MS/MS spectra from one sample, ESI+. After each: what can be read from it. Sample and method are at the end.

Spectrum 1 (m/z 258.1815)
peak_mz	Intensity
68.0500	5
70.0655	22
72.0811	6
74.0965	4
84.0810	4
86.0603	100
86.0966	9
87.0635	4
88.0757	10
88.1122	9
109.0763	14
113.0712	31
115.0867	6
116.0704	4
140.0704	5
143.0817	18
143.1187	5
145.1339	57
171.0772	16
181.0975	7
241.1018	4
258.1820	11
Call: Ion C12H24N3O3+, likely [M+H]+ of C12H23N3O3; structure open. Class: Carboxylic acids and derivatives. Confidence 0.91. RT = 78 s.
Chance of each structure for C12H23N3O3 [M+H]+: 0.14 CC(C)CCNC(=O)CNC(=O)C1CC(O)CN1 (in silico); 0.04 CCC(C)CNC(=O)CNC(=O)C1CC(O)CN1 (in silico); 0.82 other
Peak formulas, by exact mass: 68.0500: C4H6N+ (loss of C8H18N2O3); 70.0655: C4H8N+ (loss of C8H16N2O3); 72.0811: C4H10N+ (loss of C8H14N2O3); 86.0603: C4H8NO+ (loss of C8H16N2O2); 86.0966: C5H12N+ (loss of C7H12N2O3); 88.0757: C4H10NO+ (loss of C8H14N2O2); 88.1122: C5H14N+ (loss of C7H10N2O3); 109.0763: C6H9N2+ (loss of C6H15NO3); 113.0712: C5H9N2O+ (loss of C7H15NO2); 115.0867: C5H11N2O+ (loss of C7H13NO2); 140.0704: C7H10NO2+ (loss of C5H14N2O); 143.0817: C6H11N2O2+ (loss of C6H13NO); 143.1187: C7H15N2O+ (loss of C5H9NO2); 145.1339: C7H17N2O+ (loss of C5H7NO2); 171.0772: C7H11N2O3+ (loss of C5H13N); 181.0975: C9H13N2O2+ (loss of C3H11NO); 258.1820: C12H24N3O3+ precursor

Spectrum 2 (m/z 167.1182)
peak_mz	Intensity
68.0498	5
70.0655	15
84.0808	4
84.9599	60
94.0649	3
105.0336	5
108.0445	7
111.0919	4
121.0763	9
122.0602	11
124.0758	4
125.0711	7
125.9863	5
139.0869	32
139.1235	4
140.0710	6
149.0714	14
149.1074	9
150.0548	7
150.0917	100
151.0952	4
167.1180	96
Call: Composition C9H15N2O+; not identified further. Confidence 0.99. RT = 39 s.
Peak formulas, by exact mass: 68.0498: C4H6N+ (loss of C5H9NO); 70.0655: C4H8N+ (loss of C5H7NO); 84.0808: C5H10N+ (loss of C4H5NO); 108.0445: C6H6NO+ (loss of C3H9N); 111.0919: C6H11N2+ (loss of C3H4O); 121.0763: C7H9N2+ (loss of C2H6O); 122.0602: C7H8NO+ (loss of C2H7N); 125.0711: C6H9N2O+ (loss of C3H6); 139.0869: C7H11N2O+ (loss of C2H4); 139.1235: C8H15N2+ (loss of CO); 149.1074: C9H13N2+ (loss of H2O); 150.0917: C9H12NO+ (loss of NH3); 167.1180: C9H15N2O+ precursor

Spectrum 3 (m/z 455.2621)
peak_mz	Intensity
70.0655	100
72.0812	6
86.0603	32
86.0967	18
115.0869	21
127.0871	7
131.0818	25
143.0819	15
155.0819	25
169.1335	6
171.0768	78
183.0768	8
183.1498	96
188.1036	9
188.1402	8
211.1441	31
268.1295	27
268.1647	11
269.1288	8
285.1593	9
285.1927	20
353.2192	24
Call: Ion C20H35N6O6+, likely [M+H]+ of C20H34N6O6; structure open. Class: Polypeptides. Confidence 0.99. RT = 61 s.
Peak formulas, by exact mass: 70.0655: C4H8N+; 72.0812: C4H10N+; 86.0603: C4H8NO+; 86.0967: C5H12N+; 115.0869: C5H11N2O+; 127.0871: C6H11N2O+; 131.0818: C5H11N2O2+; 143.0819: C6H11N2O2+; 155.0819: C7H11N2O2+; 169.1335: C9H17N2O+; 171.0768: C7H11N2O3+; 183.0768: C8H11N2O3+; 183.1498: C10H19N2O+; 188.1036: C7H14N3O3+; 188.1402: C8H18N3O2+; 211.1441: C11H19N2O2+; 268.1295: C12H18N3O4+ (loss of C8H17N3O2); 268.1647: C11H20N6O2+•; 285.1593: C17H21N2O2+ (loss of C3H14N4O4); 285.1927: C13H25N4O3+ (loss of C7H10N2O3); 353.2192: C17H29N4O4+ (loss of C3H6N2O2)

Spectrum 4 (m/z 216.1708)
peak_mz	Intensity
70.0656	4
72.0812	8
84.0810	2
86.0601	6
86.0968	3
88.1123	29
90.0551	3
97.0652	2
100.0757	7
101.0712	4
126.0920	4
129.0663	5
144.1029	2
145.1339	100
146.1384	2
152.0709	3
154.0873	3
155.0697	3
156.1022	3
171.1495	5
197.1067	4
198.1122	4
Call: Ion C10H22N3O2+, likely [M+H]+ of C10H21N3O2; structure open. Class: Carboxylic acids and derivatives. Confidence 0.98. RT = 74 s.
Peak formulas, by exact mass: 70.0656: C4H8N+ (loss of C6H14N2O2); 72.0812: C4H10N+ (loss of C6H12N2O2); 86.0601: C4H8NO+ (loss of C6H14N2O); 88.1123: C5H14N+ (loss of C5H8N2O2); 100.0757: C5H10NO+ (loss of C5H12N2O); 129.0663: C5H9N2O2+ (loss of C5H13N); 145.1339: C7H17N2O+ (loss of C3H5NO); 171.1495: C9H19N2O+ (loss of CH3NO)

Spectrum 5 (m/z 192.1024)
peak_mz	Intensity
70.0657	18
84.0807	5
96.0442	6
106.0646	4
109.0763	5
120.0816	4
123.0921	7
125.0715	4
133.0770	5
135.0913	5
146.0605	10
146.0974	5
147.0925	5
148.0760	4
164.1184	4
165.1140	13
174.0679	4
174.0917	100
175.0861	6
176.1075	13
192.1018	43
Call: Composition C11H14NO2+; not identified further. Confidence 0.99. RT = 42 s.
Peak formulas, by exact mass: 70.0657: C4H8N+ (loss of C7H6O2); 84.0807: C5H10N+ (loss of C6H4O2); 96.0442: C5H6NO+ (loss of C6H8O); 106.0646: C7H8N+ (loss of C4H6O2); 120.0816: C8H10N+ (loss of C3H4O2); 146.0605: C9H8NO+ (loss of C2H6O); 146.0974: C10H12N+ (loss of CH2O2); 148.0760: C9H10NO+ (loss of C2H4O); 174.0917: C11H12NO+ (loss of H2O); 192.1018: C11H14NO2+ precursor

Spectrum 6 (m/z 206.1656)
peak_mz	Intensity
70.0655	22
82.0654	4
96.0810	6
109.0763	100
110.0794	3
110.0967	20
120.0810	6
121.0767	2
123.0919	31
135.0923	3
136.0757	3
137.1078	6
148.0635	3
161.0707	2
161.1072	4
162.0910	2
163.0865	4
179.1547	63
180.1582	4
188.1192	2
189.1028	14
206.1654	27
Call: Composition C12H20N3+; not identified further. Confidence 0.95. RT = 37 s.
Peak formulas, by exact mass: 70.0655: C4H8N+ (loss of C8H12N2); 96.0810: C6H10N+ (loss of C6H10N2); 109.0763: C6H9N2+ (loss of C6H11N); 110.0967: C7H12N+ (loss of C5H8N2); 120.0810: C8H10N+ (loss of C4H10N2); 123.0919: C7H11N2+ (loss of C5H9N); 137.1078: C8H13N2+ (loss of C4H7N); 161.1072: C10H13N2+ (loss of C2H7N); 179.1547: C11H19N2+ (loss of HCN); 206.1654: C12H20N3+ precursor

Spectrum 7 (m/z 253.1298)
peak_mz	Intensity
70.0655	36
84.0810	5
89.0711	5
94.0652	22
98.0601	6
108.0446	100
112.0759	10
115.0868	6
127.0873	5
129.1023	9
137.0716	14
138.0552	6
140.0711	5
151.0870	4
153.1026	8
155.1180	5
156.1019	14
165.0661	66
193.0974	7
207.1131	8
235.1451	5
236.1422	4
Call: Ion C11H17N4O3+, likely [M+H]+ of C11H16N4O3; structure open. Class: Carboxylic acids and derivatives. Confidence 0.92. RT = 80 s.
Peak formulas, by exact mass: 70.0655: C4H8N+ (loss of C7H9N3O3); 84.0810: C5H10N+ (loss of C6H7N3O3); 89.0711: C3H9N2O+ (loss of C8H8N2O2); 94.0652: C6H8N+ (loss of C5H9N3O3); 98.0601: C5H8NO+ (loss of C6H9N3O2); 108.0446: C6H6NO+ (loss of C5H11N3O2); 112.0759: C6H10NO+ (loss of C5H7N3O2); 115.0868: C5H11N2O+ (loss of C6H6N2O2); 127.0873: C6H11N2O+ (loss of C5H6N2O2); 129.1023: C6H13N2O+ (loss of C5H4N2O2); 137.0716: C7H9N2O+ (loss of C4H8N2O2); 138.0552: C7H8NO2+ (loss of C4H9N3O); 140.0711: C7H10NO2+ (loss of C4H7N3O); 151.0870: C8H11N2O+ (loss of C3H6N2O2); 153.1026: C8H13N2O+ (loss of C3H4N2O2); 155.1180: C8H15N2O+ (loss of C3H2N2O2); 156.1019: C8H14NO2+ (loss of C3H3N3O); 165.0661: C8H9N2O2+ (loss of C3H8N2O); 193.0974: C10H13N2O2+ (loss of CH4N2O)

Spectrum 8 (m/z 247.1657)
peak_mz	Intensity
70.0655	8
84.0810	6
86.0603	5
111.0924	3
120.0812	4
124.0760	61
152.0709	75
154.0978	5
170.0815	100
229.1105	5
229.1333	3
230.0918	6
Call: Composition C11H23N2O4+; not identified further. Confidence 0.95. RT = 86 s.
Peak formulas, by exact mass: 70.0655: C4H8N+ (loss of C7H15NO4); 84.0810: C5H10N+ (loss of C6H13NO4); 86.0603: C4H8NO+ (loss of C7H15NO3); 124.0760: C7H10NO+ (loss of C4H13NO3); 152.0709: C8H10NO2+ (loss of C3H13NO2); 170.0815: C8H12NO3+ (loss of C3H11NO)

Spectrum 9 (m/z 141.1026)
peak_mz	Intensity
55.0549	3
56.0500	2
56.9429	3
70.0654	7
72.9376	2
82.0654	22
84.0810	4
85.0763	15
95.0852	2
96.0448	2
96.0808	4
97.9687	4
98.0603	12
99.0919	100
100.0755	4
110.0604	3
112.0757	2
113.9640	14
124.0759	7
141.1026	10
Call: Composition C7H13N2O+; not identified further. Possibly formed in the source. Confidence 0.99. RT = 36 s.
Peak formulas, by exact mass: 70.0654: C4H8N+ (loss of C3H5NO); 82.0654: C5H8N+ (loss of C2H5NO); 85.0763: C4H9N2+ (loss of C3H4O); 98.0603: C5H8NO+ (loss of C2H5N); 99.0919: C5H11N2+ (loss of C2H2O); 100.0755: C5H10NO+ (loss of C2H3N); 124.0759: C7H10NO+ (loss of NH3); 141.1026: C7H13N2O+ precursor

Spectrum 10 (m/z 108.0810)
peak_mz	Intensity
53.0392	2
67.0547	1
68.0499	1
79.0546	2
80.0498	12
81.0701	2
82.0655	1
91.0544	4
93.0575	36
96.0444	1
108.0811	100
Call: Composition C7H10N+; not identified further. Confidence 1.00. RT = 68 s.
Peak formulas, by exact mass: 53.0392: C4H5+ (loss of C3H5N); 79.0546: C6H7+ (loss of CH3N); 80.0498: C5H6N+ (loss of C2H4); 81.0701: C6H9+ (loss of HCN); 91.0544: C7H7+ (loss of NH3); 93.0575: C6H7N+•; 108.0811: C7H10N+ precursor

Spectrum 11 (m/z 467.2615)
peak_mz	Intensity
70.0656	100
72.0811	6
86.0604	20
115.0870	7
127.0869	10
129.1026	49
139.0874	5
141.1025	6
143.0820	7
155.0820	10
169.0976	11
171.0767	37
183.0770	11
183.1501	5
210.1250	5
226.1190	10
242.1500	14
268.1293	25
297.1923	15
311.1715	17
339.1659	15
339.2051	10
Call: Ion C21H35N6O6+, likely [M+H]+ of C21H34N6O6; structure open. Confidence 0.96. RT = 57 s.
Peak formulas, by exact mass: 70.0656: C4H8N+; 72.0811: C4H10N+; 86.0604: C4H8NO+; 115.0870: C5H11N2O+; 127.0869: C6H11N2O+; 129.1026: C6H13N2O+; 139.0874: C7H11N2O+; 141.1025: C7H13N2O+; 143.0820: C6H11N2O2+; 155.0820: C7H11N2O2+; 169.0976: C8H13N2O2+; 171.0767: C7H11N2O3+; 183.0770: C8H11N2O3+; 183.1501: C10H19N2O+; 210.1250: C10H16N3O2+; 226.1190: C10H16N3O3+; 242.1500: C11H20N3O3+; 268.1293: C12H18N3O4+ (loss of C9H17N3O2); 297.1923: C14H25N4O3+ (loss of C7H10N2O3); 311.1715: C14H23N4O4+ (loss of C7H12N2O2); 339.1659: C15H23N4O5+ (loss of C6H12N2O)

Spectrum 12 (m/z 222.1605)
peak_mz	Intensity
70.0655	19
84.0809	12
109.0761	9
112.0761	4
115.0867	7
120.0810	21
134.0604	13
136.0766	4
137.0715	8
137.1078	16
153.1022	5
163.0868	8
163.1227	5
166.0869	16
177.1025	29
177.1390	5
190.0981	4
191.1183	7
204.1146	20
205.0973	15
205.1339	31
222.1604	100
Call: Best ion formula, uncertain: C12H20N3O+. Confidence 0.83. RT = 57 s.
Peak formulas, by exact mass: 70.0655: C4H8N+ (loss of C8H12N2O); 84.0809: C5H10N+ (loss of C7H10N2O); 109.0761: C6H9N2+ (loss of C6H11NO); 112.0761: C6H10NO+ (loss of C6H10N2); 115.0867: C5H11N2O+ (loss of C7H9N); 120.0810: C8H10N+ (loss of C4H10N2O); 134.0604: C8H8NO+ (loss of C4H12N2); 136.0766: C8H10NO+ (loss of C4H10N2); 137.0715: C7H9N2O+ (loss of C5H11N); 137.1078: C8H13N2+ (loss of C4H7NO); 153.1022: C8H13N2O+ (loss of C4H7N); 163.0868: C9H11N2O+ (loss of C3H9N); 163.1227: C10H15N2+ (loss of C2H5NO); 177.1025: C10H13N2O+ (loss of C2H7N); 177.1390: C11H17N2+ (loss of CH3NO); 191.1183: C11H15N2O+ (loss of CH5N); 205.1339: C12H17N2O+ (loss of NH3); 222.1604: C12H20N3O+ precursor

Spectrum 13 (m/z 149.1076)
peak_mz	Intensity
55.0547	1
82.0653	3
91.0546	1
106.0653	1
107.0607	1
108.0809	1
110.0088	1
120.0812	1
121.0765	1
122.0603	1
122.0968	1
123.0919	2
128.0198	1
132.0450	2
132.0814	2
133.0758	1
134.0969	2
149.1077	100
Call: Composition C9H13N2+; not identified further. Confidence 0.95. RT = 40 s.
Peak formulas, by exact mass: 55.0547: C4H7+ (loss of C5H6N2); 82.0653: C5H8N+ (loss of C4H5N); 91.0546: C7H7+ (loss of C2H6N2); 106.0653: C7H8N+ (loss of C2H5N); 107.0607: C6H7N2+ (loss of C3H6); 108.0809: C7H10N+ (loss of C2H3N); 120.0812: C8H10N+ (loss of CH3N); 121.0765: C7H9N2+ (loss of C2H4); 122.0968: C8H12N+ (loss of HCN); 123.0919: C7H11N2+ (loss of C2H2); 132.0814: C9H10N+ (loss of NH3); 133.0758: C8H9N2+ (loss of CH4); 149.1077: C9H13N2+ precursor

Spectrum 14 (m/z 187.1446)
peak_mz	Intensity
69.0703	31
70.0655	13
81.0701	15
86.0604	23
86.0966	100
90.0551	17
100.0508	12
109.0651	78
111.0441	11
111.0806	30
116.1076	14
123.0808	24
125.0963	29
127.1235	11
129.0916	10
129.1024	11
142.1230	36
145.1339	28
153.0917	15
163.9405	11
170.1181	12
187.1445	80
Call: Composition C9H19N2O2+; not identified further. Confidence 0.96. RT = 80 s.
Peak formulas, by exact mass: 69.0703: C5H9+ (loss of C4H10N2O2); 70.0655: C4H8N+ (loss of C5H11NO2); 81.0701: C6H9+ (loss of C3H10N2O2); 86.0604: C4H8NO+ (loss of C5H11NO); 86.0966: C5H12N+ (loss of C4H7NO2); 90.0551: C3H8NO2+ (loss of C6H11N); 109.0651: C7H9O+ (loss of C2H10N2O); 111.0806: C7H11O+ (loss of C2H8N2O); 116.1076: C6H14NO+ (loss of C3H5NO); 123.0808: C8H11O+ (loss of CH8N2O); 125.0963: C8H13O+ (loss of CH6N2O); 127.1235: C7H15N2+ (loss of C2H4O2); 129.0916: C7H13O2+ (loss of C2H6N2); 129.1024: C6H13N2O+ (loss of C3H6O); 142.1230: C8H16NO+ (loss of CH3NO); 145.1339: C7H17N2O+ (loss of C2H2O); 170.1181: C9H16NO2+ (loss of NH3); 187.1445: C9H19N2O2+ precursor

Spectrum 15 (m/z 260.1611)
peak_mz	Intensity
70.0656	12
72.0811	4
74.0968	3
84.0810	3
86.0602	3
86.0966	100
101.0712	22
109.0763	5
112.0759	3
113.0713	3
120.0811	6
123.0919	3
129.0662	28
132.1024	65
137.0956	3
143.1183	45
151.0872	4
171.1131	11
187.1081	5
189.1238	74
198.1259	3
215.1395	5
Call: Ion C11H22N3O4+, likely [M+H]+ of C11H21N3O4; structure open. Class: Polypeptides. Confidence 0.98. RT = 56 s.
Chance of each structure for C11H21N3O4 [M+H]+: 0.45 Ala-Gly-Leu, CC(C)CC(NC(=O)CNC(=O)C(C)N)C(=O)O; 0.07 Ala-Gly-Ile, CCC(C)C(NC(=O)CNC(=O)C(C)N)C(=O)O; 0.48 other
Peak formulas, by exact mass: 70.0656: C4H8N+ (loss of C7H14N2O4); 72.0811: C4H10N+ (loss of C7H12N2O4); 86.0966: C5H12N+ (loss of C6H10N2O4); 101.0712: C4H9N2O+ (loss of C7H13NO3); 109.0763: C6H9N2+ (loss of C5H13NO4); 120.0811: C8H10N+ (loss of C3H12N2O4); 129.0662: C5H9N2O2+ (loss of C6H13NO2); 132.1024: C6H14NO2+ (loss of C5H8N2O2); 143.1183: C7H15N2O+ (loss of C4H7NO3); 151.0872: C8H11N2O+ (loss of C3H11NO3); 171.1131: C8H15N2O2+ (loss of C3H7NO2); 187.1081: C8H15N2O3+ (loss of C3H7NO); 189.1238: C8H17N2O3+ (loss of C3H5NO); 215.1395: C10H19N2O3+ (loss of CH3NO)

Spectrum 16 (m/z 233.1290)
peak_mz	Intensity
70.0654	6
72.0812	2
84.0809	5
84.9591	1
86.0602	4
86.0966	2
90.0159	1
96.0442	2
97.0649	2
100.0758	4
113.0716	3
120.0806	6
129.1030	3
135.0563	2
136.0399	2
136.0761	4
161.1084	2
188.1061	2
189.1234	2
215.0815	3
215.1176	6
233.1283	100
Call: Ion C13H17N2O2+, likely [M+H]+ of C13H16N2O2; structure open. Confidence 0.73. RT = 65 s.
Peak formulas, by exact mass: 70.0654: C4H8N+ (loss of C9H9NO2); 72.0812: C4H10N+ (loss of C9H7NO2); 84.0809: C5H10N+ (loss of C8H7NO2); 86.0602: C4H8NO+ (loss of C9H9NO); 86.0966: C5H12N+ (loss of C8H5NO2); 96.0442: C5H6NO+ (loss of C8H11NO); 97.0649: C6H9O+ (loss of C7H8N2O); 100.0758: C5H10NO+ (loss of C8H7NO); 113.0716: C5H9N2O+ (loss of C8H8O); 120.0806: C8H10N+ (loss of C5H7NO2); 129.1030: C6H13N2O+ (loss of C7H4O); 135.0563: C7H7N2O+ (loss of C6H10O); 136.0399: C7H6NO2+ (loss of C6H11N); 136.0761: C8H10NO+ (loss of C5H7NO); 161.1084: C10H13N2+ (loss of C3H4O2); 215.1176: C13H15N2O+ (loss of H2O); 233.1283: C13H17N2O2+ precursor

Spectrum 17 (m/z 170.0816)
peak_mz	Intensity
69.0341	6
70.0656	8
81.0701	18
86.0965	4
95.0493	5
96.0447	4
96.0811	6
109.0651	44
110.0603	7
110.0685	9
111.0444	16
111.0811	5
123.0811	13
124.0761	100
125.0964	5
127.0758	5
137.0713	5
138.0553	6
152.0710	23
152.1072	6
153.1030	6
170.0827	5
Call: Composition C8H12NO3+; not identified further. Confidence 1.00. RT = 84 s.
Peak formulas, by exact mass: 69.0341: C4H5O+ (loss of C4H7NO2); 70.0656: C4H8N+ (loss of C4H4O3); 81.0701: C6H9+ (loss of C2H3NO3); 95.0493: C6H7O+ (loss of C2H5NO2); 96.0447: C5H6NO+ (loss of C3H6O2); 96.0811: C6H10N+ (loss of C2H2O3); 109.0651: C7H9O+ (loss of CH3NO2); 110.0603: C6H8NO+ (loss of C2H4O2); 111.0444: C6H7O2+ (loss of C2H5NO); 111.0811: C7H11O+ (loss of CHNO2); 124.0761: C7H10NO+ (loss of CH2O2); 127.0758: C7H11O2+ (loss of HNCO); 138.0553: C7H8NO2+ (loss of CH4O); 152.0710: C8H10NO2+ (loss of H2O); 170.0827: C8H12NO3+ precursor

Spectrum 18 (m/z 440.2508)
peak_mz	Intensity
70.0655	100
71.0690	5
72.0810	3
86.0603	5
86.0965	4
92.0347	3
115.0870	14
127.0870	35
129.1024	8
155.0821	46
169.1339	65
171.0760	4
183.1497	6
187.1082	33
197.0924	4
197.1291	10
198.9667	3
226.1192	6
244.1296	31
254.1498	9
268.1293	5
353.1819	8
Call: Ion C20H34N5O6+, likely [M+H]+ of C20H33N5O6; structure open. Class: Polypeptides. Confidence 0.99. RT = 49 s.
Chance of each structure for C20H33N5O6 [M+H]+: 0.20 CC(NC(=O)C1CCCN1C(=O)CNC(=O)C(NC(=O)C1CCCN1)C(C)C)C(=O)O (in silico); 0.80 other
Peak formulas, by exact mass: 70.0655: C4H8N+; 86.0603: C4H8NO+; 86.0965: C5H12N+; 115.0870: C5H11N2O+; 127.0870: C6H11N2O+; 129.1024: C6H13N2O+; 155.0821: C7H11N2O2+; 169.1339: C9H17N2O+; 183.1497: C10H19N2O+; 187.1082: C8H15N2O3+; 197.0924: C9H13N2O3+; 197.1291: C10H17N2O2+; 226.1192: C10H16N3O3+; 244.1296: C10H18N3O4+ (loss of C10H16N2O2); 254.1498: C12H20N3O3+ (loss of C8H14N2O3); 268.1293: C12H18N3O4+ (loss of C8H16N2O2); 353.1819: C16H25N4O5+ (loss of C4H9NO)

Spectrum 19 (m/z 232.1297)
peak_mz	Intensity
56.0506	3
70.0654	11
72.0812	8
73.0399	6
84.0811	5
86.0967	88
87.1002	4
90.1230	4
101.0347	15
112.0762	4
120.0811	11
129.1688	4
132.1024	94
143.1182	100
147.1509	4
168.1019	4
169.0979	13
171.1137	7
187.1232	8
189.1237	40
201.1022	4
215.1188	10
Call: Ion C9H18N3O4+, likely [M+H]+ of C9H17N3O4; structure open. Class: Carboxylic acids and derivatives. Confidence 0.99. RT = 89 s.
Chance of each structure for C9H17N3O4 [M+H]+: 0.09 CC(C)CC(NC(=O)CNC(N)=O)C(=O)O (in silico); 0.03 CCC(C)C(NC(=O)CNC(N)=O)C(=O)O (in silico); 0.88 other
Peak formulas, by exact mass: 70.0654: C4H8N+ (loss of C5H10N2O4); 72.0812: C4H10N+ (loss of C5H8N2O4); 73.0399: C2H5N2O+ (loss of C7H13NO3); 84.0811: C5H10N+ (loss of C4H8N2O4); 86.0967: C5H12N+ (loss of C4H6N2O4); 101.0347: C3H5N2O2+ (loss of C6H13NO2); 120.0811: C8H10N+ (loss of CH8N2O4); 132.1024: C6H14NO2+ (loss of C3H4N2O2); 143.1182: C7H15N2O+ (loss of C2H3NO3); 169.0979: C8H13N2O2+ (loss of CH5NO2); 171.1137: C8H15N2O2+ (loss of CH3NO2); 189.1237: C8H17N2O3+ (loss of HNCO)

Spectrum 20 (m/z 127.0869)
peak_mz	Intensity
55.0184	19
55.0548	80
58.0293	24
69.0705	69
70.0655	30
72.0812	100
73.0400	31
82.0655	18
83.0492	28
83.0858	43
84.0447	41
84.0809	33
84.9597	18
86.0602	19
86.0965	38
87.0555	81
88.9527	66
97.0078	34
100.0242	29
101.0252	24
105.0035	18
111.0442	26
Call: Composition C6H11N2O+; not identified further. Possibly formed in the source. Confidence 0.92. RT = 86 s.
Peak formulas, by exact mass: 55.0184: C3H3O+ (loss of C3H8N2); 55.0548: C4H7+ (loss of C2H4N2O); 58.0293: C2H4NO+ (loss of C4H7N); 69.0705: C5H9+ (loss of CH2N2O); 70.0655: C4H8N+ (loss of C2H3NO); 72.0812: C4H10N+ (loss of C2HNO); 73.0400: C2H5N2O+ (loss of C4H6); 82.0655: C5H8N+ (loss of CH3NO); 83.0492: C5H7O+ (loss of CH4N2); 84.0447: C4H6NO+ (loss of C2H5N); 84.0809: C5H10N+ (loss of HNCO); 86.0602: C4H8NO+ (loss of C2H3N); 87.0555: C3H7N2O+ (loss of C3H4)

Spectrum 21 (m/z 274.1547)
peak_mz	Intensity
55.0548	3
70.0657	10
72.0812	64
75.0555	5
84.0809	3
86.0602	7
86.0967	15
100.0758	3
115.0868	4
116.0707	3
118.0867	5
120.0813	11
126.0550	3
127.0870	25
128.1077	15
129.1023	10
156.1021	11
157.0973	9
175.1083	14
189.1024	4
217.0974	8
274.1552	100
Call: Composition C15H20N3O2+; not identified further. Another ion of the same compound would help confirm this. Confidence 0.90. RT = 61 s.
Peak formulas, by exact mass: 55.0548: C4H7+; 70.0657: C4H8N+; 72.0812: C4H10N+; 75.0555: C2H7N2O+ (loss of C13H13NO); 84.0809: C5H10N+ (loss of C10H10N2O2); 86.0602: C4H8NO+ (loss of C11H12N2O); 86.0967: C5H12N+ (loss of C10H8N2O2); 100.0758: C5H10NO+ (loss of C10H10N2O); 115.0868: C5H11N2O+ (loss of C10H9NO); 116.0707: C5H10NO2+ (loss of C10H10N2); 118.0867: C5H12NO2+ (loss of C10H8N2); 120.0813: C8H10N+ (loss of C7H10N2O2); 126.0550: C6H8NO2+ (loss of C9H12N2); 127.0870: C6H11N2O+ (loss of C9H9NO); 128.1077: C7H14NO+ (loss of C8H6N2O); 129.1023: C6H13N2O+ (loss of C9H7NO); 156.1021: C8H14NO2+ (loss of C7H6N2); 157.0973: C7H13N2O2+ (loss of C8H7N); 189.1024: C11H13N2O+ (loss of C4H7NO); 217.0974: C12H13N2O2+ (loss of C3H7N); 274.1552: C15H20N3O2+ precursor

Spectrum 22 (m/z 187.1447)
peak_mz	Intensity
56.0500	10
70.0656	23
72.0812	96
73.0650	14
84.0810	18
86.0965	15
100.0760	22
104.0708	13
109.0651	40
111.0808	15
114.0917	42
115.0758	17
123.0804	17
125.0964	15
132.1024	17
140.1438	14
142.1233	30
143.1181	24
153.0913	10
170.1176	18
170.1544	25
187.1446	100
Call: Best ion formula, uncertain: C9H19N2O2+. Confidence 0.82. RT = 50 s.
Peak formulas, by exact mass: 56.0500: C3H6N+ (loss of C6H13NO2); 70.0656: C4H8N+ (loss of C5H11NO2); 72.0812: C4H10N+ (loss of C5H9NO2); 73.0650: C4H9O+ (loss of C5H10N2O); 84.0810: C5H10N+ (loss of C4H9NO2); 86.0965: C5H12N+ (loss of C4H7NO2); 100.0760: C5H10NO+ (loss of C4H9NO); 104.0708: C4H10NO2+ (loss of C5H9N); 109.0651: C7H9O+ (loss of C2H10N2O); 111.0808: C7H11O+ (loss of C2H8N2O); 114.0917: C6H12NO+ (loss of C3H7NO); 115.0758: C6H11O2+ (loss of C3H8N2); 123.0804: C8H11O+ (loss of CH8N2O); 125.0964: C8H13O+ (loss of CH6N2O); 132.1024: C6H14NO2+ (loss of C3H5N); 142.1233: C8H16NO+ (loss of CH3NO); 143.1181: C7H15N2O+ (loss of C2H4O); 170.1176: C9H16NO2+ (loss of NH3); 187.1446: C9H19N2O2+ precursor

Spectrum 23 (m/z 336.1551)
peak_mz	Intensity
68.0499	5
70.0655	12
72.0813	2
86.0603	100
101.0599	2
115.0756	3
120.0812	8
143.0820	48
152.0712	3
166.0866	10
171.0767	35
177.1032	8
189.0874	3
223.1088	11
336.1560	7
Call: Ion C16H22N3O5+, likely [M+H]+ of C16H21N3O5; structure open. Class: Carboxylic acids and derivatives. Confidence 0.99. RT = 84 s.
Chance of each structure for C16H21N3O5 [M+H]+: 0.22 O=C(CNC(=O)C1CC(O)CN1)NC(Cc1ccccc1)C(=O)O (in silico); 0.78 other
Peak formulas, by exact mass: 68.0499: C4H6N+; 70.0655: C4H8N+; 86.0603: C4H8NO+; 120.0812: C8H10N+; 143.0820: C6H11N2O2+ (loss of C10H11NO3); 166.0866: C9H12NO2+ (loss of C7H10N2O3); 171.0767: C7H11N2O3+ (loss of C9H11NO2); 177.1032: C10H13N2O+ (loss of C6H9NO4); 223.1088: C11H15N2O3+ (loss of C5H7NO2); 336.1560: C16H22N3O5+ precursor

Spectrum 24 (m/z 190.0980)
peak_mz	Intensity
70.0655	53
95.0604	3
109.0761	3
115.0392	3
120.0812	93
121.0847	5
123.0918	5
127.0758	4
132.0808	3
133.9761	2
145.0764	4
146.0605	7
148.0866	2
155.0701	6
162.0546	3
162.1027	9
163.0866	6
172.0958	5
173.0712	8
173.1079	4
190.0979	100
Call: Composition C10H12N3O+; not identified further. Confidence 0.90. RT = 85 s.
Peak formulas, by exact mass: 70.0655: C4H8N+ (loss of C6H4N2O); 120.0812: C8H10N+ (loss of C2H2N2O); 123.0918: C7H11N2+ (loss of C3HNO); 145.0764: C9H9N2+ (loss of CH3NO); 146.0605: C9H8NO+ (loss of CH4N2); 162.1027: C9H12N3+ (loss of CO); 163.0866: C9H11N2O+ (loss of HCN); 173.0712: C10H9N2O+ (loss of NH3); 190.0979: C10H12N3O+ precursor

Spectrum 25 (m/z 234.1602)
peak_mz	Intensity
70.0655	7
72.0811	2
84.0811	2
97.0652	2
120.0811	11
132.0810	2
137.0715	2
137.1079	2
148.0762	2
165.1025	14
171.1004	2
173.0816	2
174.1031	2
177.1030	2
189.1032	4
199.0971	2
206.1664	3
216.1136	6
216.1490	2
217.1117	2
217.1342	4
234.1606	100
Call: Ion C13H20N3O+, likely [M+H]+ of C13H19N3O; structure open. Confidence 0.82. RT = 47 s.
Peak formulas, by exact mass: 70.0655: C4H8N+ (loss of C9H12N2O); 72.0811: C4H10N+ (loss of C9H10N2O); 84.0811: C5H10N+ (loss of C8H10N2O); 97.0652: C6H9O+ (loss of C7H11N3); 120.0811: C8H10N+ (loss of C5H10N2O); 132.0810: C9H10N+ (loss of C4H10N2O); 137.0715: C7H9N2O+ (loss of C6H11N); 137.1079: C8H13N2+ (loss of C5H7NO); 148.0762: C9H10NO+ (loss of C4H10N2); 165.1025: C9H13N2O+ (loss of C4H7N); 174.1031: C10H12N3+ (loss of C3H8O); 177.1030: C10H13N2O+ (loss of C3H7N); 189.1032: C11H13N2O+ (loss of C2H7N); 206.1664: C12H20N3+ (loss of CO); 216.1490: C13H18N3+ (loss of H2O); 217.1342: C13H17N2O+ (loss of NH3); 234.1606: C13H20N3O+ precursor

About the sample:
Organism or sample type: Homo sapiens
Instrument: Q Exactive
Study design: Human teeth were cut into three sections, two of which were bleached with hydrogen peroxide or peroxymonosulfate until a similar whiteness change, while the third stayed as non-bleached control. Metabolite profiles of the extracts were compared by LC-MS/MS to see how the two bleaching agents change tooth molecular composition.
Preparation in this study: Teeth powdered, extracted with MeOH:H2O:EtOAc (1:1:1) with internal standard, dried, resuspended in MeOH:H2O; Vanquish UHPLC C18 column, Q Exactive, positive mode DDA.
Material: tooth crown (enamel and dentin)
Method: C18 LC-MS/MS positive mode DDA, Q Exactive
Treatment: hydrogen peroxide bleaching
Dataset: phase 3 300 human teeth samples
